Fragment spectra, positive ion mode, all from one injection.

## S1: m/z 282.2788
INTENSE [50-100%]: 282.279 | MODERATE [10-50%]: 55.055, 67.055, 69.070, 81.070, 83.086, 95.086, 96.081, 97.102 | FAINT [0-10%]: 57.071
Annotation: Composition C18H36NO+; not identified further. Possibly formed in the source. (p = 1.00). Retention 6.2 min.

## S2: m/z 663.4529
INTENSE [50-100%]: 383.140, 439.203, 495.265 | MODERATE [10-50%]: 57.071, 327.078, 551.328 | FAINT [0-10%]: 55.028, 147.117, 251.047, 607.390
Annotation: Unassigned. Retention 6.3 min.

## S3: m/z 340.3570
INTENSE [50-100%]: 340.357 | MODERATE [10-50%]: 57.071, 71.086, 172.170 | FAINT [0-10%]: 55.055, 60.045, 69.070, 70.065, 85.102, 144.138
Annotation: C22H46NO+; most likely C22H45NO as [M+H]+. No structure assigned. (p = 0.96). Retention 6.3 min.

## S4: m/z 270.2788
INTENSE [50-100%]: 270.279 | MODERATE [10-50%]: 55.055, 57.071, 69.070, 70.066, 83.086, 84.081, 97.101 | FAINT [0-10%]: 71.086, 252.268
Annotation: Composition C17H36NO+; not identified further. (p = 1.00). Retention 6.3 min.

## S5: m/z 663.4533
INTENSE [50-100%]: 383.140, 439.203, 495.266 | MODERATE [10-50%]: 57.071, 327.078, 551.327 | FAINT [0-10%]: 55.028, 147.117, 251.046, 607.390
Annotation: Unassigned. Retention 6.4 min.

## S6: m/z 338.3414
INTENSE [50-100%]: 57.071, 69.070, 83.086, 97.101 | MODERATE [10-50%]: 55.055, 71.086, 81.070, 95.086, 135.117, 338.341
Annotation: Composition C22H44NO+; not identified further. Class: Fatty Acyls. Possibly formed in the source. (p = 1.00). Retention 6.4 min.

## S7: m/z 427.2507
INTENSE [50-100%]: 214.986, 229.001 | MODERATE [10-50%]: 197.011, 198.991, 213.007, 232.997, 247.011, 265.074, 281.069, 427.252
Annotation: No annotation. Retention 6.4 min.

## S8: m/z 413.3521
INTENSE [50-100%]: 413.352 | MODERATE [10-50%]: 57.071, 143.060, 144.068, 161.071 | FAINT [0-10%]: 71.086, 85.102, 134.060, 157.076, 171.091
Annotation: Ion C27H45N2O+; neutral C27H44N2O, RDBE 7; structure open. Retention 6.4 min.

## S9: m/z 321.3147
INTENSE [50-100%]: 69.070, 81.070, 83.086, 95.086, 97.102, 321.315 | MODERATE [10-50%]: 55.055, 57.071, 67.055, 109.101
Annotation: Composition C22H41O+; not identified further. Class: Fatty Acyls. Possibly formed in the source. (p = 1.00). Retention 6.4 min.

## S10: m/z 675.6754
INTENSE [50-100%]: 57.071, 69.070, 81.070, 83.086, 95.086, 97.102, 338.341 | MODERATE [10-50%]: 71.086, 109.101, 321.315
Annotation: Fragment formulas: 338.341 C22H44NO+, 83.086 C6H11+, 69.070 C5H9+. Composition C44H87N2O2+; not identified further. Class: Fatty Acyls. (p = 0.99). Retention 6.4 min.

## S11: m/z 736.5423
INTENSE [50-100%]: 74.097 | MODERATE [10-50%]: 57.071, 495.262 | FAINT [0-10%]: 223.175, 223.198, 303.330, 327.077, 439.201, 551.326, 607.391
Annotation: No annotation. Retention 6.5 min.

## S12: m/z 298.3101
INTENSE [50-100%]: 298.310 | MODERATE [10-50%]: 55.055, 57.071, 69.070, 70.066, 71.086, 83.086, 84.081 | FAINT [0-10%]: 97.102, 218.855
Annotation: Fragment formulas: 84.081 C5H10N+, 83.086 C6H11+, 70.066 C4H8N+, 69.070 C5H9+, 57.071 C4H9+, 55.055 C4H7+. C19H40NO+; most likely C19H39NO as [M+H]+. No structure assigned. (p = 0.90). Retention 6.6 min.

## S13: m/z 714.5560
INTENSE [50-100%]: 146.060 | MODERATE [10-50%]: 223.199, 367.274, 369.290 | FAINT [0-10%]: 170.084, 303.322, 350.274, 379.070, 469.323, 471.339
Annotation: Unassigned. Retention 6.6 min.

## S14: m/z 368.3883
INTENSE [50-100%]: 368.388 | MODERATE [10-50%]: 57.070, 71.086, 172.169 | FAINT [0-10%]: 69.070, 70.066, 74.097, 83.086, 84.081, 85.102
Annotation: Assigned ions: 172.169 C10H22NO+, 57.070 C4H9+. C24H50NO+; most likely C24H49NO as [M+H]+. No structure assigned. (p = 0.92). Retention 6.6 min.

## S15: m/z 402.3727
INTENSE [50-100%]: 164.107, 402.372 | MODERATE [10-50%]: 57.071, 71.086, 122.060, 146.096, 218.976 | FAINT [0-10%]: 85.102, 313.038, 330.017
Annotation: C27H48NO+; most likely C27H47NO as [M+H]+. No structure assigned. (p = 0.91). Retention 6.8 min.

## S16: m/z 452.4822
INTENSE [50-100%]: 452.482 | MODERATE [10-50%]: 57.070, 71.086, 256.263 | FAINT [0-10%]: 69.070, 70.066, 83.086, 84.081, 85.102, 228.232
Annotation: C30H62NO+; most likely C30H61NO as [M+H]+. No structure assigned. (p = 0.92). Retention 6.8 min.
Structure candidates for C30H61NO [M+H]+, most likely first: N,N-di(tetradecyl)acetamide, CCCCCCCCCCCCCCN(CCCCCCCCCCCCCC)C(C)=O (0.07) | N-pentadecyl-N-tetradecylformamide, CCCCCCCCCCCCCCCN(C=O)CCCCCCCCCCCCCC (0.04) | N-tetradecylhexadecanamide, CCCCCCCCCCCCCCCC(=O)NCCCCCCCCCCCCCC (0.04) | not listed (0.85)

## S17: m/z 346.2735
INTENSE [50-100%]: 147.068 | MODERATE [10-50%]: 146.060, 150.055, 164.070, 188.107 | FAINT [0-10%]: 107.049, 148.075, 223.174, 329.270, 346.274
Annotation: Composition C22H36NO2+; not identified further. (p = 0.97). Retention 6.9 min.

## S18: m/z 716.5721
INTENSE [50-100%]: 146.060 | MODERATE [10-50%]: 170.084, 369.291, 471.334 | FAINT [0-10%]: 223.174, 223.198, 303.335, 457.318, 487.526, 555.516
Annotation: Not annotated. Retention 7.0 min.

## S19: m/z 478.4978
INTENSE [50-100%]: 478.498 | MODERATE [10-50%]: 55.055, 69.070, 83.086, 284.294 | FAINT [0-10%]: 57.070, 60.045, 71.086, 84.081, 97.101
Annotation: Composition C32H64NO+; not identified further. (p = 0.95). Retention 7.0 min.

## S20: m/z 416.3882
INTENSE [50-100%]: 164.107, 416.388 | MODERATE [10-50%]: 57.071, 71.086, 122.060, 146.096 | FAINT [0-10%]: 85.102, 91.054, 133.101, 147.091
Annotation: Fragments: 164.107 C10H14NO+, 57.071 C4H9+. C28H50NO+; most likely C28H49NO as [M+H]+. No structure assigned. (p = 0.94). Retention 7.0 min.

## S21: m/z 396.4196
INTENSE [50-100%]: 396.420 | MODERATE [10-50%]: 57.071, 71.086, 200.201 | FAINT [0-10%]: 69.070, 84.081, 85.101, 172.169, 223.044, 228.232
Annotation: C26H54NO+; most likely C26H53NO as [M+H]+. No structure assigned. (p = 0.92). Retention 7.1 min.

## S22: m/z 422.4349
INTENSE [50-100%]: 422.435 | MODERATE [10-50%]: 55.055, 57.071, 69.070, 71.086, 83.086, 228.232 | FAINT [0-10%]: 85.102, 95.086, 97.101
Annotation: Fragment formulas: 71.086 C5H11+, 69.070 C5H9+, 57.071 C4H9+, 55.055 C4H7+. Composition C28H56NO+; not identified further. (p = 0.99). Retention 7.1 min.

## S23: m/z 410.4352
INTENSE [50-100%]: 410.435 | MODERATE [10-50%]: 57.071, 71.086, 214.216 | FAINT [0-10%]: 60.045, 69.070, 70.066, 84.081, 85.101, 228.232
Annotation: C27H56NO+; most likely C27H55NO as [M+H]+. No structure assigned. (p = 0.92). Retention 7.3 min.

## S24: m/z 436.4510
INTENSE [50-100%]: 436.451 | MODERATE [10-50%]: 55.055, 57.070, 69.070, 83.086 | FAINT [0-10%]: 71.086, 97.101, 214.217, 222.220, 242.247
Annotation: Main product ions: 83.086 C6H11+, 69.070 C5H9+, 55.055 C4H7+. Composition C29H58NO+; not identified further. (p = 0.93). Retention 7.4 min.

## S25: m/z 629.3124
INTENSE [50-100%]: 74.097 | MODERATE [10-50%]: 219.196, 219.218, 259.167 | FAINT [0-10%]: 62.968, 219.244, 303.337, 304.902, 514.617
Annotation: Not annotated. Retention 7.4 min.

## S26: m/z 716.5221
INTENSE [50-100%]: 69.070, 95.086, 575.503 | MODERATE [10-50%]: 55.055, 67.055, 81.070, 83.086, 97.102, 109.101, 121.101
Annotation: Lipid: PE 34:2 (C39H74NO8P, [M+H]+). Retention 8.0 min.

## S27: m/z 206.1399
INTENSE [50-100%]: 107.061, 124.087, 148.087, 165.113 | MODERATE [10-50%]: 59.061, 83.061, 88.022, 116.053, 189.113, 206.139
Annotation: Composition C10H16N5+; not identified further. (p = 1.00). Retention 8.1 min.

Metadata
Organism: Pseudomonas donghuensis
Instrument: Q Exactive HF
Genotype: wild type
Strain: SVBP6
Title: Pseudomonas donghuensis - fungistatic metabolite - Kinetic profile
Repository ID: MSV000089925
